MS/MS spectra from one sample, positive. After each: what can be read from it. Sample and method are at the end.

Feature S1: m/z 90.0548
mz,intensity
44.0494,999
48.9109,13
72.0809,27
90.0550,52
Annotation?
Composition C3H8NO2+; not identified further. May be an in-source fragment. It comes off at 341 s. Energy setting: 50.
Peak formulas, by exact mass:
90.0550 C3H8NO2+ (precursor)
44.0494 C2H6N+ (loss of CH2O2)

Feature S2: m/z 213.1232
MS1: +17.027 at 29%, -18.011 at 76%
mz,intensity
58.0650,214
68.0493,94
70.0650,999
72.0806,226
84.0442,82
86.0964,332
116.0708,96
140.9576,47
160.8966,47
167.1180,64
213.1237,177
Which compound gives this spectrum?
Ion C10H17N2O3+, likely [M+H]+ of C10H16N2O3; structure open. Class: Carboxylic acids and derivatives. It comes off at 341 s. Energy setting: 50.
Candidates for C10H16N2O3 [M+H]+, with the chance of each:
Pro-Pro, O=C(O)C1CCCN1C(=O)C1CCCN1 (0.54)
none of these (0.46)
Peak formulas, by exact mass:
213.1237 C10H17N2O3+ (precursor)
167.1180 C9H15N2O+ (loss of CH2O2)
116.0708 C5H10NO2+ (loss of C5H7NO)
86.0964 C5H12N+
84.0442 C4H6NO+
72.0806 C4H10N+
70.0650 C4H8N+
68.0493 C4H6N+
58.0650 C3H8N+

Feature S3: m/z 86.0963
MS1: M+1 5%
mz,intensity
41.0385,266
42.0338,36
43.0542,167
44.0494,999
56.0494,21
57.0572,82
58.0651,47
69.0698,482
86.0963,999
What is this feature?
Composition C5H12N+; not identified further. It comes off at 340 s. Energy setting: 50.
Peak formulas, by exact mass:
86.0963 C5H12N+ (precursor)
69.0698 C5H9+ (loss of NH3)
58.0651 C3H8N+ (loss of C2H4)
44.0494 C2H6N+ (loss of C3H6)
43.0542 C3H7+ (loss of C2H5N)
41.0385 C3H5+ (loss of C2H7N)

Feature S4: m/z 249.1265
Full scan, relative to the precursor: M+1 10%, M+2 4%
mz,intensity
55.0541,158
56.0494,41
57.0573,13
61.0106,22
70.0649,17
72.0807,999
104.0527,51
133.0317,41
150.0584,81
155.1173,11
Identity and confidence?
Level 2: C10H20N2O3S | [M+H]+ | C(C)(C)C(N)C(=O)NC(CCSC)C(=O)O. It comes off at 342 s. Energy setting: 50.
Peak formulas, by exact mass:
155.1173 C8H15N2O+ (loss of C2H6O2S)
150.0584 C5H12NO2S+ (*NC(CCSC)C(=O)O)
133.0317 C5H9O2S+ (*C(CCSC)C(=O)O)
104.0527 C4H10NS+
72.0807 C4H10N+ valine immonium
70.0649 C4H8N+
56.0494 C3H6N+
55.0541 C4H7+

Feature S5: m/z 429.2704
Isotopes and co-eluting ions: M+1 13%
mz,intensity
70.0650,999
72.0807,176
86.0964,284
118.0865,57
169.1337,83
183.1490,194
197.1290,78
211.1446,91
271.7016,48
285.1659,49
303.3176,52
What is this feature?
Ion C20H37N4O6+, likely [M+H]+ of C20H36N4O6; structure open. Class: Polypeptides. It comes off at 341 s. Energy setting: 50.
Candidates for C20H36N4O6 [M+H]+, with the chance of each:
CCC(C)C(NC(=O)C1CCCN1C(=O)C(N)C(C)C)C(=O)NC(C(=O)O)C(C)O (in silico) (0.08)
CC(C)CC(NC(=O)C1CCCN1C(=O)C(N)C(C)C)C(=O)NC(C(=O)O)C(C)O (in silico) (0.04)
none of these (0.88)
Peak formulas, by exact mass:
211.1446 C11H19N2O2+
197.1290 C10H17N2O2+
183.1490 C10H19N2O+
169.1337 C9H17N2O+
118.0865 C5H12NO2+
86.0964 C5H12N+
72.0807 C4H10N+
70.0650 C4H8N+

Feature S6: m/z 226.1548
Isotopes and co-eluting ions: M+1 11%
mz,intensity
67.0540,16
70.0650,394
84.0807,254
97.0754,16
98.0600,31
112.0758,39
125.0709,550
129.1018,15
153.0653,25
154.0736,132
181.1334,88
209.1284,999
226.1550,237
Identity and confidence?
Composition C11H20N3O2+; not identified further. Class: Carboxylic acids and derivatives. It comes off at 340 s. Energy setting: 50.
Peak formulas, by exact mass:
226.1550 C11H20N3O2+ (precursor)
209.1284 C11H17N2O2+ (loss of NH3)
181.1334 C10H17N2O+ (loss of CH3NO)
154.0736 C7H10N2O2+•
125.0709 C6H9N2O+
84.0807 C5H10N+
70.0650 C4H8N+

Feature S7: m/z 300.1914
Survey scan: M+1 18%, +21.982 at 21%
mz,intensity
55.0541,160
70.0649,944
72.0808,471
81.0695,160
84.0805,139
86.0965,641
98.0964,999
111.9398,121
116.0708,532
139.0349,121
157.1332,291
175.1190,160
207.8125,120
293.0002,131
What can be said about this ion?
Ion C14H26N3O4+, likely [M+H]+ of C14H25N3O4; structure open. It comes off at 339 s. Energy setting: 50.
Candidates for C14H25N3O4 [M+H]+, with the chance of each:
Leu-Ala-Pro, CC(C)CC(N)C(=O)NC(C)C(=O)N1CCCC1C(=O)O (0.08)
Ala-Leu-Pro, CC(C)CC(NC(=O)C(C)N)C(=O)N1CCCC1C(=O)O (0.04)
Ala-Ile-Pro, CCC(C)C(NC(=O)C(C)N)C(=O)N1CCCC1C(=O)O (0.03)
none of these (0.85)
Peak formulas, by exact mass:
157.1332 C8H17N2O+
116.0708 C5H10NO2+
98.0964 C6H12N+
86.0965 C5H12N+
84.0805 C5H10N+
81.0695 C6H9+
72.0808 C4H10N+
70.0649 C4H8N+
55.0541 C4H7+

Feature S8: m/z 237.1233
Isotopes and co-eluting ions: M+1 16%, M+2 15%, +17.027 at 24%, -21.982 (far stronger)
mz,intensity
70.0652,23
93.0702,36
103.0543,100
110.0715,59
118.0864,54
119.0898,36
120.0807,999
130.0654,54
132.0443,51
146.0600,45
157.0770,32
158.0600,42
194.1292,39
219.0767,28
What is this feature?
Ion C12H17N2O3+, likely [M+H]+ of C12H16N2O3; structure open. Class: Carboxylic acids and derivatives. It comes off at 340 s. Energy setting: 50.
Peak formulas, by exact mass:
158.0600 C10H8NO+ (loss of C2H9NO2)
146.0600 C9H8NO+ (loss of C3H9NO2)
132.0443 C8H6NO+
130.0654 C9H8N+
120.0807 C8H10N+
118.0864 C5H12NO2+
103.0543 C8H7+

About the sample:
Species: Escherichia coli
Instrument: Thermo Orbitrap Exploris 240
Treatment: untreated growth control
Material: culture supernatant
Time: 2 h
Strain: clinical isolate
This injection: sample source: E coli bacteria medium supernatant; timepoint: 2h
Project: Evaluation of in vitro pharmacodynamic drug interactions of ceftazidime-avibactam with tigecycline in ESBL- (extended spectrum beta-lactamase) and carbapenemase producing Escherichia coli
